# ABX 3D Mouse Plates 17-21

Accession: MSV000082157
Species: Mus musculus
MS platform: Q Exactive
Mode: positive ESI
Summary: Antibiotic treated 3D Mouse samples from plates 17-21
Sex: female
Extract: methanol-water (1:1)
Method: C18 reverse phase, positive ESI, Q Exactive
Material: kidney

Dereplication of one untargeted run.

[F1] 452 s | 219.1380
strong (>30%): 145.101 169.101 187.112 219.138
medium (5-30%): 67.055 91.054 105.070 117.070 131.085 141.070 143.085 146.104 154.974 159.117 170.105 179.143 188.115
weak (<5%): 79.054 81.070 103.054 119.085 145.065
Composition C14H19O2+; not identified further. Confidence 1.00.
Peaks: 67.055 = C5H7+ | 79.054 = C6H7+ | 81.070 = C6H9+ | 91.054 = C7H7+ | 103.054 = C8H7+ | 105.070 = C8H9+ | 117.070 = C9H9+ | 131.085 = C10H11+ loss of C4H8O2 | 141.070 = C11H9+ loss of C3H10O2 | 143.085 = C11H11+ loss of C3H8O2 | 145.101 = C11H13+ loss of C3H6O2 | 159.117 = C12H15+ loss of C2H4O2 | 169.101 = C13H13+ loss of CH6O2 | 187.112 = C13H15O+ loss of CH4O | 219.138 = C14H19O2+ (precursor)

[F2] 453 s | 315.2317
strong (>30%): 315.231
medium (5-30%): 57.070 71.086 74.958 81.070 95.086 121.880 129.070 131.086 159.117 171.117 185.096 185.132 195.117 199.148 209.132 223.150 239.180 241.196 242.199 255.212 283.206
Composition C21H31O2+; not identified further. Confidence 0.98.
Peaks: 57.070 = C4H9+ | 71.086 = C5H11+ | 81.070 = C6H9+ | 95.086 = C7H11+ | 129.070 = C10H9+ | 131.086 = C10H11+ | 159.117 = C12H15+ | 171.117 = C13H15+ | 185.096 = C13H13O+ | 185.132 = C14H17+ | 199.148 = C15H19+ | 239.180 = C18H23+ loss of C3H8O2 | 241.196 = C18H25+ loss of C3H6O2 | 283.206 = C20H27O+ loss of CH4O | 315.231 = C21H31O2+ (precursor)

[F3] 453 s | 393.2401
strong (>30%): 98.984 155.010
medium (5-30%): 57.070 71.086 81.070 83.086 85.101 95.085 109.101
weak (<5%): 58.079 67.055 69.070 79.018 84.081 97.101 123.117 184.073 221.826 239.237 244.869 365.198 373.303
Composition C19H38O6P+; not identified further. Confidence 1.00.
Peaks: 57.070 = C4H9+ | 67.055 = C5H7+ | 69.070 = C5H9+ | 71.086 = C5H11+ | 81.070 = C6H9+ | 83.086 = C6H11+ | 85.101 = C6H13+ | 95.085 = C7H11+ | 98.984 = H4O4P+ | 109.101 = C8H13+ | 123.117 = C9H15+ | 155.010 = C3H8O5P+
Ranked candidates for C19H37O6P [M+H]+: CPA(16:0/0:0), CCCCCCCCCCCCCCCC(=O)OCC1COP(=O)(O)O1 30% | not listed 70%

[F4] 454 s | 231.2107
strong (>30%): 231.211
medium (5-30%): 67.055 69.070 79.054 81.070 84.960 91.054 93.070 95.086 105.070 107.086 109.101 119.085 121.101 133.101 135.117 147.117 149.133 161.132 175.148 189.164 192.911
Composition C17H27+; not identified further. Confidence 1.00.
Peaks: 67.055 = C5H7+ | 69.070 = C5H9+ | 79.054 = C6H7+ | 81.070 = C6H9+ | 91.054 = C7H7+ | 93.070 = C7H9+ | 95.086 = C7H11+ | 105.070 = C8H9+ | 107.086 = C8H11+ | 109.101 = C8H13+ | 119.085 = C9H11+ | 121.101 = C9H13+ | 133.101 = C10H13+ loss of C7H14 | 135.117 = C10H15+ loss of C7H12 | 147.117 = C11H15+ loss of C6H12 | 149.133 = C11H17+ loss of C6H10 | 161.132 = C12H17+ loss of C5H10 | 175.148 = C13H19+ loss of C4H8 | 189.164 = C14H21+ loss of C3H6 | 231.211 = C17H27+ (precursor)

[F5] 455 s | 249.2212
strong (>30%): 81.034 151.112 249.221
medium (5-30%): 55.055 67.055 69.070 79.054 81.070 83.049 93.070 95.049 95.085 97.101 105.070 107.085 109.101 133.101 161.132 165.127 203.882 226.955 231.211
Composition C17H29O+; not identified further. Confidence 1.00.
Peaks: 55.055 = C4H7+ | 67.055 = C5H7+ | 69.070 = C5H9+ | 79.054 = C6H7+ | 81.034 = C5H5O+ | 81.070 = C6H9+ | 83.049 = C5H7O+ | 93.070 = C7H9+ | 95.049 = C6H7O+ | 95.085 = C7H11+ | 97.101 = C7H13+ | 105.070 = C8H9+ | 107.085 = C8H11+ | 109.101 = C8H13+ | 133.101 = C10H13+ | 151.112 = C10H15O+ loss of C7H14 | 161.132 = C12H17+ loss of C5H12O | 165.127 = C11H17O+ loss of C6H12 | 231.211 = C17H27+ loss of H2O | 249.221 = C17H29O+ (precursor)

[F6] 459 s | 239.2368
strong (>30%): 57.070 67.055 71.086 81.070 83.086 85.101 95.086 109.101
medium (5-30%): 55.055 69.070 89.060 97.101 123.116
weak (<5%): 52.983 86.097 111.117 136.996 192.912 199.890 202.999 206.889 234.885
Composition C16H31O+; not identified further. Confidence 1.00.
Peaks: 55.055 = C4H7+ | 57.070 = C4H9+ | 67.055 = C5H7+ | 69.070 = C5H9+ | 71.086 = C5H11+ | 81.070 = C6H9+ | 83.086 = C6H11+ | 85.101 = C6H13+ | 95.086 = C7H11+ | 97.101 = C7H13+ | 109.101 = C8H13+ | 111.117 = C8H15+ | 123.116 = C9H15+

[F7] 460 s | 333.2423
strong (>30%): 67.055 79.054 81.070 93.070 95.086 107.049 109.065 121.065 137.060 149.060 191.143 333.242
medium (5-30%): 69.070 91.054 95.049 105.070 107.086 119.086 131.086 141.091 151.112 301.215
Composition C21H33O3+; not identified further. Confidence 1.00.
Peaks: 67.055 = C5H7+ | 69.070 = C5H9+ | 79.054 = C6H7+ | 81.070 = C6H9+ | 91.054 = C7H7+ | 93.070 = C7H9+ | 95.049 = C6H7O+ | 95.086 = C7H11+ | 105.070 = C8H9+ | 107.049 = C7H7O+ | 107.086 = C8H11+ | 109.065 = C7H9O+ | 119.086 = C9H11+ | 121.065 = C8H9O+ | 131.086 = C10H11+ | 137.060 = C8H9O2+ | 141.091 = C8H13O2+ | 149.060 = C9H9O2+ | 151.112 = C10H15O+ | 191.143 = C13H19O+ | 301.215 = C20H29O2+ loss of CH4O | 333.242 = C21H33O3+ (precursor)

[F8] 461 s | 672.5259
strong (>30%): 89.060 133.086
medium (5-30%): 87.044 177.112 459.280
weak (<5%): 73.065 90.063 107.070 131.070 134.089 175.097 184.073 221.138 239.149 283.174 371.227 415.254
Ion C34H74NO11+, likely [M+NH4]+ of C34H70O11; structure open. Likely class: Organooxygen compounds. Confidence 0.93.
Peaks: 87.044 = C4H7O2+ | 89.060 = C4H9O2+ | 133.086 = C6H13O3+ | 177.112 = C8H17O4+ | 459.280 = C20H43O11+
Ranked candidates for C34H70O11 [M+NH4]+: CCCCCCCCCCCCCCOCCOCCOCCOCCOCCOCCOCCOCCOCCOCCO 28% | CCCCCCCCCCCCC(C)OCCOCCOCCOCCOCCOCCOCCOCCOCCOCCO (in silico) 5% | not listed 67%

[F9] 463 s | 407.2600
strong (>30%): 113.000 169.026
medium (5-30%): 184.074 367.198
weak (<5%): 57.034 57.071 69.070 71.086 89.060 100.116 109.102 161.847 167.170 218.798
Unassigned.

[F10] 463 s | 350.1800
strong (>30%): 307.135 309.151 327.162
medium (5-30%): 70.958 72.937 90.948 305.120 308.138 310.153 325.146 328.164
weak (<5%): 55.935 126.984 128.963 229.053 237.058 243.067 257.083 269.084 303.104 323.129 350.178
Unassigned.

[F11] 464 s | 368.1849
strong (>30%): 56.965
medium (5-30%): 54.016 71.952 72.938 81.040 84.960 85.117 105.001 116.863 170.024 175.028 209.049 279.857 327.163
Unknown.

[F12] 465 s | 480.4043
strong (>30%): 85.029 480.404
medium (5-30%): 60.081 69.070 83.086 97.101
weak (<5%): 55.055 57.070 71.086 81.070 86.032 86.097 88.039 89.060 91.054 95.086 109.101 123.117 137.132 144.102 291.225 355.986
Composition C29H54NO4+; not identified further. Confidence 1.00.
Peaks: 55.055 = C4H7+ | 57.070 = C4H9+ | 60.081 = C3H10N+ | 69.070 = C5H9+ | 81.070 = C6H9+ | 83.086 = C6H11+ | 85.029 = C4H5O2+ | 95.086 = C7H11+ | 97.101 = C7H13+ | 480.404 = C29H54NO4+ (precursor)

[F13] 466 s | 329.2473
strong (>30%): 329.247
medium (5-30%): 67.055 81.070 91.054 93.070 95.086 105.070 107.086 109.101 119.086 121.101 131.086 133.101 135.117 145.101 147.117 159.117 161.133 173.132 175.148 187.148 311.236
Composition C22H33O2+; not identified further. Confidence 1.00.
Peaks: 67.055 = C5H7+ | 81.070 = C6H9+ | 91.054 = C7H7+ | 93.070 = C7H9+ | 95.086 = C7H11+ | 105.070 = C8H9+ | 107.086 = C8H11+ | 109.101 = C8H13+ | 119.086 = C9H11+ | 121.101 = C9H13+ | 131.086 = C10H11+ | 133.101 = C10H13+ | 135.117 = C10H15+ | 145.101 = C11H13+ | 147.117 = C11H15+ | 159.117 = C12H15+ | 161.133 = C12H17+ | 173.132 = C13H17+ | 175.148 = C13H19+ | 187.148 = C14H19+ | 311.236 = C22H31O+ loss of H2O | 329.247 = C22H33O2+ (precursor)

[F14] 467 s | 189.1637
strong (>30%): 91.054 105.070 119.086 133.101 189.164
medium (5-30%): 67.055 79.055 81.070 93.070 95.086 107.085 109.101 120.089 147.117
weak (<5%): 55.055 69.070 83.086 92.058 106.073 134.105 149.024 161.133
Composition C14H21+; not identified further. Confidence 1.00.
Peaks: 55.055 = C4H7+ | 67.055 = C5H7+ | 69.070 = C5H9+ | 79.055 = C6H7+ | 81.070 = C6H9+ | 83.086 = C6H11+ | 91.054 = C7H7+ loss of C7H14 | 93.070 = C7H9+ loss of C7H12 | 95.086 = C7H11+ loss of C7H10 | 105.070 = C8H9+ loss of C6H12 | 107.085 = C8H11+ loss of C6H10 | 109.101 = C8H13+ loss of C6H8 | 119.086 = C9H11+ loss of C5H10 | 133.101 = C10H13+ loss of C4H8 | 147.117 = C11H15+ loss of C3H6 | 189.164 = C14H21+ (precursor)
Ranked candidates for C14H22O [M+H-H2O]+: C=CC=CC=CC=CC(O)CCCCC (in silico) 5% | not listed 95%

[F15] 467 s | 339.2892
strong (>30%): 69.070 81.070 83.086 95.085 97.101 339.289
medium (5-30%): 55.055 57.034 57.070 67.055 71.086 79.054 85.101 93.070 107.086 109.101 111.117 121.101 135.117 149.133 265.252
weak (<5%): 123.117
Ion C21H39O3+, likely [M+H-H2O]+ of C21H40O4; structure open. Confidence 0.98.
Peaks: 55.055 = C4H7+ | 57.034 = C3H5O+ | 57.070 = C4H9+ | 67.055 = C5H7+ | 69.070 = C5H9+ | 71.086 = C5H11+ | 79.054 = C6H7+ | 81.070 = C6H9+ | 83.086 = C6H11+ | 85.101 = C6H13+ | 93.070 = C7H9+ | 95.085 = C7H11+ | 97.101 = C7H13+ | 107.086 = C8H11+ | 109.101 = C8H13+ | 111.117 = C8H15+ | 121.101 = C9H13+ | 123.117 = C9H15+ | 135.117 = C10H15+ | 149.133 = C11H17+ | 265.252 = C18H33O+ loss of C3H6O2 | 339.289 = C21H39O3+ (precursor)

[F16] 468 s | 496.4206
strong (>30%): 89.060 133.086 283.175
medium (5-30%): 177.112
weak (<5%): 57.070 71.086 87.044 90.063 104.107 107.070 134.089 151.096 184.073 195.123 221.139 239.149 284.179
Ion C26H58NO7+, likely [M+NH4]+ of C26H54O7; structure open. Confidence 0.92.
Peaks: 283.175 = C12H27O7+
Ranked candidates for C26H54O7 [M+NH4]+: 3,6,9,12,15,18-Hexaoxadotriacontan-1-ol, CCCCCCCCCCCCCCOCCOCCOCCOCCOCCOCCO 30% | CCCCCCCCCCCCC(C)OCCOCCOCCOCCOCCOCCO (in silico) 7% | not listed 63%

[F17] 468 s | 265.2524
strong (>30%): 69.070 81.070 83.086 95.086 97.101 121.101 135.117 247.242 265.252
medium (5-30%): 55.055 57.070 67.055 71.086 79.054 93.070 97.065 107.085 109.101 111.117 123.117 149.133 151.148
Composition C18H33O+; not identified further. Confidence 1.00.
Peaks: 55.055 = C4H7+ | 57.070 = C4H9+ | 67.055 = C5H7+ | 69.070 = C5H9+ | 71.086 = C5H11+ | 79.054 = C6H7+ | 81.070 = C6H9+ | 83.086 = C6H11+ | 93.070 = C7H9+ | 95.086 = C7H11+ | 97.065 = C6H9O+ | 97.101 = C7H13+ | 107.085 = C8H11+ | 109.101 = C8H13+ | 111.117 = C8H15+ | 121.101 = C9H13+ | 123.117 = C9H15+ | 135.117 = C10H15+ | 149.133 = C11H17+ | 151.148 = C11H19+ | 247.242 = C18H31+ loss of H2O | 265.252 = C18H33O+ (precursor)

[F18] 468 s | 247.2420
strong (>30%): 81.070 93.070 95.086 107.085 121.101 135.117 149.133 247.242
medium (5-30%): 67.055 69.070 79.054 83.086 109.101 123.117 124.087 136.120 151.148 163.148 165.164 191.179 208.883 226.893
Composition C18H31+; not identified further. Confidence 1.00.
Peaks: 67.055 = C5H7+ | 69.070 = C5H9+ | 79.054 = C6H7+ | 81.070 = C6H9+ | 83.086 = C6H11+ | 93.070 = C7H9+ | 95.086 = C7H11+ | 107.085 = C8H11+ | 109.101 = C8H13+ | 121.101 = C9H13+ | 123.117 = C9H15+ | 135.117 = C10H15+ | 149.133 = C11H17+ loss of C7H14 | 151.148 = C11H19+ loss of C7H12 | 163.148 = C12H19+ loss of C6H12 | 165.164 = C12H21+ loss of C6H10 | 191.179 = C14H23+ loss of C4H8 | 247.242 = C18H31+ (precursor)

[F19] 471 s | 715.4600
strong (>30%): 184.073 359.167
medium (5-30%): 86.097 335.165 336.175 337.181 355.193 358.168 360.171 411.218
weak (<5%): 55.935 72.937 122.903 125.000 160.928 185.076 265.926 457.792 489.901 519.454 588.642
Unknown.

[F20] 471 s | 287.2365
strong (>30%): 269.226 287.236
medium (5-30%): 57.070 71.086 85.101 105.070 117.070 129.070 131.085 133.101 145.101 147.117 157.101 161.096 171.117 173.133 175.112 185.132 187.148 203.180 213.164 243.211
Composition C20H31O+; not identified further. Confidence 1.00.
Peaks: 57.070 = C4H9+ | 71.086 = C5H11+ | 85.101 = C6H13+ | 105.070 = C8H9+ | 117.070 = C9H9+ | 129.070 = C10H9+ | 131.085 = C10H11+ | 133.101 = C10H13+ | 145.101 = C11H13+ | 147.117 = C11H15+ | 157.101 = C12H13+ | 161.096 = C11H13O+ | 171.117 = C13H15+ | 173.133 = C13H17+ | 175.112 = C12H15O+ | 185.132 = C14H17+ | 187.148 = C14H19+ | 203.180 = C15H23+ loss of C5H8O | 213.164 = C16H21+ loss of C4H10O | 243.211 = C18H27+ loss of C2H4O | 269.226 = C20H29+ loss of H2O | 287.236 = C20H31O+ (precursor)

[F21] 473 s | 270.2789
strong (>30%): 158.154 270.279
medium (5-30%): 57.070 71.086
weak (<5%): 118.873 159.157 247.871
Ion C17H36NO+, likely [M+H]+ of C17H35NO; structure open. Confidence 0.97.
Peaks: 57.070 = C4H9+ | 71.086 = C5H11+ | 158.154 = C9H20NO+ | 270.279 = C17H36NO+ (precursor)
Ranked candidates for C17H35NO [M+H]+: N,N-bis(2-ethylhexyl)formamide, CCCCC(CC)CN(C=O)CC(CC)CCCC 28% | N,N-dioctylformamide, CCCCCCCCN(C=O)CCCCCCCC 6% | N-octylnonanamide, CCCCCCCCNC(=O)CCCCCCCC 4% | not listed 62%

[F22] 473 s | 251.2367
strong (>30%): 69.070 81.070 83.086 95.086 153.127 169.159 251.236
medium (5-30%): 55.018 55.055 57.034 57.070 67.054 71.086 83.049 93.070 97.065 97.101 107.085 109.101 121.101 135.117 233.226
Ion C17H31O+, likely [M+H]+ of C17H30O; structure open. Likely class: Organooxygen compounds. Confidence 0.83.
Peaks: 55.018 = C3H3O+ | 55.055 = C4H7+ | 57.034 = C3H5O+ | 57.070 = C4H9+ | 67.054 = C5H7+ | 69.070 = C5H9+ | 71.086 = C5H11+ | 81.070 = C6H9+ | 83.049 = C5H7O+ | 83.086 = C6H11+ | 93.070 = C7H9+ | 95.086 = C7H11+ | 97.065 = C6H9O+ | 97.101 = C7H13+ | 107.085 = C8H11+ | 109.101 = C8H13+ | 121.101 = C9H13+ | 135.117 = C10H15+ | 153.127 = C10H17O+ loss of C7H14 | 169.159 = C11H21O+ loss of C6H10 | 233.226 = C17H29+ loss of H2O | 251.236 = C17H31O+ (precursor)
Ranked candidates for C17H30O [M+H]+: CCCCCCCCC(=O)C=CC1CCCCC1 (in silico) 11% | not listed 89%

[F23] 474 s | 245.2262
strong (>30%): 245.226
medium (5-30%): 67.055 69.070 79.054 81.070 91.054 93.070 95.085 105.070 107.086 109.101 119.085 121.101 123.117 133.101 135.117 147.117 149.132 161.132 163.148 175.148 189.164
Composition C18H29+; not identified further. Confidence 1.00.
Peaks: 67.055 = C5H7+ | 69.070 = C5H9+ | 79.054 = C6H7+ | 81.070 = C6H9+ | 91.054 = C7H7+ | 93.070 = C7H9+ | 95.085 = C7H11+ | 105.070 = C8H9+ | 107.086 = C8H11+ | 109.101 = C8H13+ | 119.085 = C9H11+ | 121.101 = C9H13+ | 123.117 = C9H15+ | 133.101 = C10H13+ | 135.117 = C10H15+ | 147.117 = C11H15+ loss of C7H14 | 149.132 = C11H17+ loss of C7H12 | 161.132 = C12H17+ loss of C6H12 | 163.148 = C12H19+ loss of C6H10 | 175.148 = C13H19+ loss of C5H10 | 189.164 = C14H21+ loss of C4H8 | 245.226 = C18H29+ (precursor)

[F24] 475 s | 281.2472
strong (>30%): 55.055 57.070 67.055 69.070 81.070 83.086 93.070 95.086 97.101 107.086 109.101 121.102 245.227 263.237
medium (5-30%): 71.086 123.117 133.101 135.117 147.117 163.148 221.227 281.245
Composition C18H33O2+; not identified further. Confidence 1.00.
Peaks: 55.055 = C4H7+ | 57.070 = C4H9+ | 67.055 = C5H7+ | 69.070 = C5H9+ | 71.086 = C5H11+ | 81.070 = C6H9+ | 83.086 = C6H11+ | 93.070 = C7H9+ | 95.086 = C7H11+ | 97.101 = C7H13+ | 107.086 = C8H11+ | 109.101 = C8H13+ | 121.102 = C9H13+ | 123.117 = C9H15+ | 133.101 = C10H13+ | 135.117 = C10H15+ | 147.117 = C11H15+ | 163.148 = C12H19+ | 221.227 = C16H29+ loss of C2H4O2 | 245.227 = C18H29+ loss of 2 H2O | 263.237 = C18H31O+ loss of H2O | 281.245 = C18H33O2+ (precursor)

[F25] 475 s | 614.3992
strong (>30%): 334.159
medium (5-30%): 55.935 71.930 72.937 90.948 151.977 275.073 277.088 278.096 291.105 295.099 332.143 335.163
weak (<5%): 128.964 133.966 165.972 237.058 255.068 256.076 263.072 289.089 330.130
Unknown.
